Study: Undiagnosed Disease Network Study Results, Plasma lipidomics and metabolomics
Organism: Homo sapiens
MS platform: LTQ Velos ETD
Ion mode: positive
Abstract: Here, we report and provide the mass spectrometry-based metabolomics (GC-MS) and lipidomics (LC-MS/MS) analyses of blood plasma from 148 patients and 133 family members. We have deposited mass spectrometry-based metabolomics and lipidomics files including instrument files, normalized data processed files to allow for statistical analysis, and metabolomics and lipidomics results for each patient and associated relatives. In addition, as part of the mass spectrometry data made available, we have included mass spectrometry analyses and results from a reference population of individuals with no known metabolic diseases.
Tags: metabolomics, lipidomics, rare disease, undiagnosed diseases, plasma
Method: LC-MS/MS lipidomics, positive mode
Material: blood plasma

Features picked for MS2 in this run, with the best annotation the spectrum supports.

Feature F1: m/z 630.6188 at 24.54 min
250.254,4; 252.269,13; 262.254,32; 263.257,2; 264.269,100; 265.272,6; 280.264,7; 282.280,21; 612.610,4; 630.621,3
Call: Level 3: Cer 42:2;O2 | C42H81NO3 | [M+H-H2O]+.
Annotated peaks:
250.254: C17H32N+
252.269: C17H34N+
262.254: C18H32N+
264.269: C18H34N+
280.264: C18H34NO+
282.280: C18H36NO+
612.610: C42H78NO+ (H2O lost)
630.621: C42H80NO2+ (precursor)

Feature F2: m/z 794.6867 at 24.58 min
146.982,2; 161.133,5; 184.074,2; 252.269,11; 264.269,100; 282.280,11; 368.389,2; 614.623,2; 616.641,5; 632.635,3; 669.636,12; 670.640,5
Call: C48H92NO7+; most likely C48H93NO8 as [M+H-H2O]+. No structure assigned. Likely class: Sphingolipids. (p = 0.96).
Annotated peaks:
161.133: C12H17+
252.269: C17H34N+
264.269: C18H34N+
282.280: C18H36NO+
616.641: C42H82NO+

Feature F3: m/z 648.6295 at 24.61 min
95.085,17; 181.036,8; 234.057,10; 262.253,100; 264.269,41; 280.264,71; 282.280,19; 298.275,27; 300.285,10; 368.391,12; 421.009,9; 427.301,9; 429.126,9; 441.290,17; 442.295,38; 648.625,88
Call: Level 3: Cer 42:2;O2 | C42H81NO3 | [M+H]+.
Annotated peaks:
95.085: C7H11+
262.253: C18H32N+
264.269: C18H34N+
280.264: C18H34NO+
282.280: C18H36NO+
298.275: C18H36NO2+
368.391: C24H50NO+
648.625: C42H82NO3+ (precursor)

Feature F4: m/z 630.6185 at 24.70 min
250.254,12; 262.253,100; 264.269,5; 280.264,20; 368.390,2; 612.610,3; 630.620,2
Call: Ion formula C42H80NO2+; adduct and structure open. Likely class: Fatty Acyls. (p = 1.00).
Annotated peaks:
250.254: C17H32N+
262.253: C18H32N+
264.269: C18H34N+
280.264: C18H34NO+
630.620: C42H80NO2+ (precursor)

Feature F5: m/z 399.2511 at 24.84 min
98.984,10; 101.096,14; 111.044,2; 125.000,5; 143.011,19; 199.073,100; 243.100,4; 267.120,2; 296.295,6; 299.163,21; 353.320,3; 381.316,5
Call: Formula C18H39O7P, ion [M+H]+. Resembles Tri(butoxyethyl)phosphate (CCCCOCCOP(=O)(OCCOCCCC)OCCOCCCC) but not peak for peak; possibly an isomer. Belongs to Organic phosphoric acids and derivatives.
Annotated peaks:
98.984: H4O4P+
101.096: C6H13O+
125.000: C2H6O4P+
143.011: C2H8O5P+
199.073: C6H16O5P+
243.100: C8H20O6P+
299.163: C12H28O6P+

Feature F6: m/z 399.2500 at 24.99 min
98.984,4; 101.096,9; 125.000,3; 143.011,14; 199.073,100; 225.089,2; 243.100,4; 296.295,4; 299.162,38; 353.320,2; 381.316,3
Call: Putatively Tri(butoxyethyl)phosphate (C18H39O7P, [M+H]+): CCCCOCCOP(=O)(OCCOCCCC)OCCOCCCC. Compound class: Organic acids and derivatives > Organic phosphoric acids and derivatives.
Annotated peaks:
98.984: H4O4P+
101.096: C6H13O+ (*CCOCCCC)
125.000: C2H6O4P+
143.011: C2H8O5P+
199.073: C6H16O5P+
225.089: C8H18O5P+
243.100: C8H20O6P+
299.162: C12H28O6P+ (*OP(=O)(OCCOCCCC)OCCOCCCC)

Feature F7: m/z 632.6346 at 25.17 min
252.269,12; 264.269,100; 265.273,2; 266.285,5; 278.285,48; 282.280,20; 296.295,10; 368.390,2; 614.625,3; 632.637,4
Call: ceramide; Cer 42:1;O2; C42H83NO3; [M+H-H2O]+.
Annotated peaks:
252.269: C17H34N+
264.269: C18H34N+
266.285: C18H36N+
278.285: C19H36N+
282.280: C18H36NO+
296.295: C19H38NO+
632.637: C42H82NO2+ (precursor)

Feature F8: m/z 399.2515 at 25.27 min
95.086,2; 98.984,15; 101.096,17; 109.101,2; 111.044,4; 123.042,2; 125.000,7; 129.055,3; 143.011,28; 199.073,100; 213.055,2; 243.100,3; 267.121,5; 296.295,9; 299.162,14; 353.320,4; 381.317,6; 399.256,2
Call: Tentative: Tri(butoxyethyl)phosphate (C18H39O7P, [M+H]+), CCCCOCCOP(=O)(OCCOCCCC)OCCOCCCC, or a close isomer. (Organic acids and derivatives > Organic phosphoric acids and derivatives).
Annotated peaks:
125.000: C2H6O4P+
143.011: C2H8O5P+
199.073: C6H16O5P+
243.100: C8H20O6P+
299.162: C12H28O6P+

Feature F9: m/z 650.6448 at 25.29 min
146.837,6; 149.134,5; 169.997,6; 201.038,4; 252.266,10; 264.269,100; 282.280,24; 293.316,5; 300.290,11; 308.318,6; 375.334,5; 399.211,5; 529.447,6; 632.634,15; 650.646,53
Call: Head-group and chain ions give ceramide: Cer 18:1;O2/24:0, C42H83NO3, [M+H]+.
Annotated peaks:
264.269: C18H34N+
282.280: C18H36NO+
300.290: C18H38NO2+
632.634: C42H82NO2+ (H2O lost)
650.646: C42H84NO3+ (precursor)

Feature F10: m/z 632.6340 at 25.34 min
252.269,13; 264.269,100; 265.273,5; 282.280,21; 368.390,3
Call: Ion formula C42H82NO2+; adduct and structure open. Likely class: Sphingolipids. (p = 1.00).
Annotated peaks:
252.269: C17H34N+
264.269: C18H34N+
282.280: C18H36NO+

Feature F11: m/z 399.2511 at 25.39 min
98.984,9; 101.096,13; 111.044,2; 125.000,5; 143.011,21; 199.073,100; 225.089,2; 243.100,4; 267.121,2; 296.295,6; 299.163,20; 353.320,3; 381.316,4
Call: Formula C18H39O7P, ion [M+H]+. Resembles Tri(butoxyethyl)phosphate (CCCCOCCOP(=O)(OCCOCCCC)OCCOCCCC) but not peak for peak; possibly an isomer. (Organic acids and derivatives > Organic phosphoric acids and derivatives).
Annotated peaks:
98.984: H4O4P+
101.096: C6H13O+
125.000: C2H6O4P+
143.011: C2H8O5P+
199.073: C6H16O5P+
225.089: C8H18O5P+
243.100: C8H20O6P+
299.163: C12H28O6P+

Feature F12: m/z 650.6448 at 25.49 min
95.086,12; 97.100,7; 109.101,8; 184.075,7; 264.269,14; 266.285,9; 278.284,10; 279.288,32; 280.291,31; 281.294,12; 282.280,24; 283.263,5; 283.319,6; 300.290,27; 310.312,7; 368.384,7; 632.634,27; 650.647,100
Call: [M+H]+ of Cer 42:1;O2, C42H83NO3 (rule-based lipid annotation).
Annotated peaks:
95.086: C7H11+
109.101: C8H13+
264.269: C18H34N+
266.285: C18H36N+
278.284: C19H36N+
282.280: C18H36NO+
283.263: C18H35O2+
300.290: C18H38NO2+
310.312: C20H40NO+
632.634: C42H82NO2+ (H2O lost)
650.647: C42H84NO3+ (precursor)

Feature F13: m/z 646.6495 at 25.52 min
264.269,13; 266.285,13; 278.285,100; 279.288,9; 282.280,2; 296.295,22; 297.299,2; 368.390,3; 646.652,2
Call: Ion formula C43H84NO2+; adduct and structure open. Likely class: Sphingolipids. (p = 0.99).
Annotated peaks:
264.269: C18H34N+
266.285: C18H36N+
278.285: C19H36N+
296.295: C19H38NO+
646.652: C43H84NO2+ (precursor)

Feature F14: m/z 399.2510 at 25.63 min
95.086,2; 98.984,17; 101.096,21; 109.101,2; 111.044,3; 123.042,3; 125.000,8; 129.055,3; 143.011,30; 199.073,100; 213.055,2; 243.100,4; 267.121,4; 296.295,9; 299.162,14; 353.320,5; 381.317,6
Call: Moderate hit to Tri(butoxyethyl)phosphate, CCCCOCCOP(=O)(OCCOCCCC)OCCOCCCC; C18H39O7P as [M+H]+. The formula is firmer than the structure. Class: Organic phosphoric acids and derivatives.
Annotated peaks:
125.000: C2H6O4P+
143.011: C2H8O5P+
199.073: C6H16O5P+
243.100: C8H20O6P+
299.162: C12H28O6P+

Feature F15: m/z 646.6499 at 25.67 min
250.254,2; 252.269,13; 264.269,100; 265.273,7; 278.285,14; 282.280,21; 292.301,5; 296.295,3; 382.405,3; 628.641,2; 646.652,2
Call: Lipid: Cer 18:1;O2/25:0 (C43H85NO3, [M+H-H2O]+). Double-bond positions are not determined.
Annotated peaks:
252.269: C17H34N+
264.269: C18H34N+
278.285: C19H36N+
282.280: C18H36NO+
292.301: C20H38N+
646.652: C43H84NO2+ (precursor)

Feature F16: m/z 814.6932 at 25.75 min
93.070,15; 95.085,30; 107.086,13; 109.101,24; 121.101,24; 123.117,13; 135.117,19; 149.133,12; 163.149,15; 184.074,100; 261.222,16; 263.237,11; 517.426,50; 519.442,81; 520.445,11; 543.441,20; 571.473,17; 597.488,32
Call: Lipid: TG 48:5 (C51H88O6, [M+NH4]+).
Annotated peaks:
93.070: C7H9+
95.085: C7H11+
107.086: C8H11+
109.101: C8H13+
121.101: C9H13+
123.117: C9H15+
135.117: C10H15+
149.133: C11H17+
163.149: C12H19+
261.222: C18H29O+
263.237: C18H31O+
517.426: C33H57O4+
519.442: C33H59O4+
543.441: C35H59O4+
571.473: C37H63O4+
597.488: C39H65O4+

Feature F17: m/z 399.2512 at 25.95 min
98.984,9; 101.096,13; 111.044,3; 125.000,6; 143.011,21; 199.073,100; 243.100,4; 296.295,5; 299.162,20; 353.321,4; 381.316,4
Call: Tentative: Tri(butoxyethyl)phosphate (C18H39O7P, [M+H]+), CCCCOCCOP(=O)(OCCOCCCC)OCCOCCCC, or a close isomer. Compound class: Organic phosphoric acids and derivatives.
Annotated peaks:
125.000: C2H6O4P+
143.011: C2H8O5P+
199.073: C6H16O5P+
243.100: C8H20O6P+
299.162: C12H28O6P+

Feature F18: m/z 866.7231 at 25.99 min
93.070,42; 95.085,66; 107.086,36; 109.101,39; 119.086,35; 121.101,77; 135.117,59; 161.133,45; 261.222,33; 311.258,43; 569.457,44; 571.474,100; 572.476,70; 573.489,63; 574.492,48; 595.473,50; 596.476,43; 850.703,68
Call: [M+NH4]+ of TG 52:7, C55H92O6 (rule-based lipid annotation). Only the total of carbons and double bonds is known.
Annotated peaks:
93.070: C7H9+
95.085: C7H11+
107.086: C8H11+
109.101: C8H13+
119.086: C9H11+
121.101: C9H13+
135.117: C10H15+
161.133: C12H17+
261.222: C18H29O+
311.258: C19H35O3+
569.457: C37H61O4+
571.474: C37H63O4+
573.489: C37H65O4+
595.473: C39H63O4+
850.703: C55H94O6+•

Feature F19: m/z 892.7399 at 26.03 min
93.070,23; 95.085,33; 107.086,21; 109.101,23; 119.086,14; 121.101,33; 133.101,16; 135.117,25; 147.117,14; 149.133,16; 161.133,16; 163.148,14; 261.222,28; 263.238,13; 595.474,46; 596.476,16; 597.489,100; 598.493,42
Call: triacylglycerol; TG 54:8; C57H94O6; [M+NH4]+.
Annotated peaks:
93.070: C7H9+
95.085: C7H11+
107.086: C8H11+
109.101: C8H13+
119.086: C9H11+
121.101: C9H13+
133.101: C10H13+
135.117: C10H15+
147.117: C11H15+
149.133: C11H17+
161.133: C12H17+
163.148: C12H19+
261.222: C18H29O+
263.238: C18H31O+
595.474: C39H63O4+
597.489: C39H65O4+

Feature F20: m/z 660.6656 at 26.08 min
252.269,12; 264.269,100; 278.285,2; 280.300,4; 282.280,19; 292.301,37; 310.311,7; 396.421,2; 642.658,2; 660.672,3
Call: Fragments are those of a ceramide. Mass fits Cer 44:1;O2, C44H87NO3, as [M+H-H2O]+.
Annotated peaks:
252.269: C17H34N+
264.269: C18H34N+
280.300: C19H38N+
282.280: C18H36NO+
292.301: C20H38N+
310.311: C20H40NO+
660.672: C44H86NO2+ (precursor)

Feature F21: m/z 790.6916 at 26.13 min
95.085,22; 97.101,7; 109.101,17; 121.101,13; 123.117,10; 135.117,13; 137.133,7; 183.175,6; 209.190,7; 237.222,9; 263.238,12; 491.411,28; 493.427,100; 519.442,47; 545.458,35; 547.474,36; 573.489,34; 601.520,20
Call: Level 3: TG 46:3 | C49H88O6 | [M+NH4]+.
Annotated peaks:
95.085: C7H11+
97.101: C7H13+
109.101: C8H13+
121.101: C9H13+
123.117: C9H15+
135.117: C10H15+
137.133: C10H17+
183.175: C12H23O+
209.190: C14H25O+
237.222: C16H29O+
263.238: C18H31O+
491.411: C31H55O4+
493.427: C31H57O4+
519.442: C33H59O4+
545.458: C35H61O4+
547.474: C35H63O4+
573.489: C37H65O4+
601.520: C39H69O4+

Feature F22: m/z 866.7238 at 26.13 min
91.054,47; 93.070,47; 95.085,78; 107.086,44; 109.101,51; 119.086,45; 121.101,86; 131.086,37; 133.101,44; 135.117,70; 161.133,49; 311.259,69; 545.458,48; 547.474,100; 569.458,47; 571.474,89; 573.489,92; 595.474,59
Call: triacylglycerol; TG 52:7; C55H92O6; [M+NH4]+. Only the total of carbons and double bonds is known.
Annotated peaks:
91.054: C7H7+
93.070: C7H9+
95.085: C7H11+
107.086: C8H11+
109.101: C8H13+
119.086: C9H11+
121.101: C9H13+
131.086: C10H11+
133.101: C10H13+
135.117: C10H15+
161.133: C12H17+
311.259: C19H35O3+
545.458: C35H61O4+
547.474: C35H63O4+
569.458: C37H61O4+
571.474: C37H63O4+
573.489: C37H65O4+
595.474: C39H63O4+

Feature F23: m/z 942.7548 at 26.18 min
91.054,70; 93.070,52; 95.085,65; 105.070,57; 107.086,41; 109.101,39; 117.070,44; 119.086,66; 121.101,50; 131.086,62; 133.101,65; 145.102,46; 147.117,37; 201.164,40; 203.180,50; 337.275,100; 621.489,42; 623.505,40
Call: triacylglycerol; TG 58:11; C61H96O6; [M+NH4]+.
Annotated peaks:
91.054: C7H7+
93.070: C7H9+
95.085: C7H11+
105.070: C8H9+
107.086: C8H11+
109.101: C8H13+
117.070: C9H9+
119.086: C9H11+
121.101: C9H13+
131.086: C10H11+
133.101: C10H13+
145.102: C11H13+
147.117: C11H15+
201.164: C15H21+
203.180: C15H23+
337.275: C21H37O3+
621.489: C41H65O4+
623.505: C41H67O4+

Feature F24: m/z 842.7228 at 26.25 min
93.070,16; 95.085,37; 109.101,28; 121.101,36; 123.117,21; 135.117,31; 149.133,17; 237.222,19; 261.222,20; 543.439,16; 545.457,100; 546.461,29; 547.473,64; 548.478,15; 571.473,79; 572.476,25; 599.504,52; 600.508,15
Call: Lipid: TG 50:5 (C53H92O6, [M+NH4]+).
Annotated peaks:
93.070: C7H9+
95.085: C7H11+
109.101: C8H13+
121.101: C9H13+
123.117: C9H15+
135.117: C10H15+
149.133: C11H17+
237.222: C16H29O+
261.222: C18H29O+
543.439: C35H59O4+
545.457: C35H61O4+
547.473: C35H63O4+
571.473: C37H63O4+
599.504: C39H67O4+

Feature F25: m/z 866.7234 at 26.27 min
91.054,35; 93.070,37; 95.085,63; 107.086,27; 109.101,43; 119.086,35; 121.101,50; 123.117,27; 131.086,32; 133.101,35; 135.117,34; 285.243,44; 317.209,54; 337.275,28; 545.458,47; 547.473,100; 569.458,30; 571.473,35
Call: Lipid: TG 52:7 (C55H92O6, [M+NH4]+).
Annotated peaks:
91.054: C7H7+
93.070: C7H9+
95.085: C7H11+
107.086: C8H11+
109.101: C8H13+
119.086: C9H11+
121.101: C9H13+
123.117: C9H15+
131.086: C10H11+
133.101: C10H13+
135.117: C10H15+
285.243: C17H33O3+
337.275: C21H37O3+
545.458: C35H61O4+
547.473: C35H63O4+
569.458: C37H61O4+
571.473: C37H63O4+

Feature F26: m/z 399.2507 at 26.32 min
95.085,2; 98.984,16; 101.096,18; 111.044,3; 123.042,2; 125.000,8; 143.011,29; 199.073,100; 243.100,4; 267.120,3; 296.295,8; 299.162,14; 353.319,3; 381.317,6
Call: Tentative: Tri(butoxyethyl)phosphate (C18H39O7P, [M+H]+), CCCCOCCOP(=O)(OCCOCCCC)OCCOCCCC, or a close isomer. Class: Organic acids and derivatives > Organic phosphoric acids and derivatives.
Annotated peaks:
125.000: C2H6O4P+
143.011: C2H8O5P+
199.073: C6H16O5P+
243.100: C8H20O6P+
299.162: C12H28O6P+

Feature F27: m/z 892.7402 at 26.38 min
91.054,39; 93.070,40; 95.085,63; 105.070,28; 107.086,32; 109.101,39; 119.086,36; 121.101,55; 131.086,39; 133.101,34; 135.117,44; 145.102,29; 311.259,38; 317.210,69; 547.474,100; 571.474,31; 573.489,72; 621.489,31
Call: triacylglycerol; TG 54:8; C57H94O6; [M+NH4]+. Sum composition; the individual chains are not resolved.
Annotated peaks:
91.054: C7H7+
93.070: C7H9+
95.085: C7H11+
105.070: C8H9+
107.086: C8H11+
109.101: C8H13+
119.086: C9H11+
121.101: C9H13+
131.086: C10H11+
133.101: C10H13+
135.117: C10H15+
145.102: C11H13+
311.259: C19H35O3+
547.474: C35H63O4+
571.474: C37H63O4+
573.489: C37H65O4+
621.489: C41H65O4+

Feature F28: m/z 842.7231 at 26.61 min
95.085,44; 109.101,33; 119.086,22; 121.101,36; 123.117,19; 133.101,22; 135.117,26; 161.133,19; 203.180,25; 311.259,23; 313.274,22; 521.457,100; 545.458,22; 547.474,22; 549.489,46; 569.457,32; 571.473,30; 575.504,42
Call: [M+NH4]+ of TG 50:5, C53H92O6 (rule-based lipid annotation). Sum composition; the individual chains are not resolved.
Annotated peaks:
95.085: C7H11+
109.101: C8H13+
119.086: C9H11+
121.101: C9H13+
123.117: C9H15+
133.101: C10H13+
135.117: C10H15+
161.133: C12H17+
203.180: C15H23+
311.259: C19H35O3+
313.274: C19H37O3+
521.457: C33H61O4+
545.458: C35H61O4+
547.474: C35H63O4+
549.489: C35H65O4+
569.457: C37H61O4+
571.473: C37H63O4+
575.504: C37H67O4+

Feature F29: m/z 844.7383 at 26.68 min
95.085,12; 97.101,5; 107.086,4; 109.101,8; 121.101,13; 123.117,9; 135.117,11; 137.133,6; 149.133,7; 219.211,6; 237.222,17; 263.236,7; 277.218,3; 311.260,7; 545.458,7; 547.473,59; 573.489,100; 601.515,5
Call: [M+NH4]+ of TG 50:4, C53H94O6 (rule-based lipid annotation).
Annotated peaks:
95.085: C7H11+
97.101: C7H13+
107.086: C8H11+
109.101: C8H13+
121.101: C9H13+
123.117: C9H15+
135.117: C10H15+
137.133: C10H17+
149.133: C11H17+
219.211: C16H27+
237.222: C16H29O+
263.236: C18H31O+
545.458: C35H61O4+
547.473: C35H63O4+
573.489: C37H65O4+
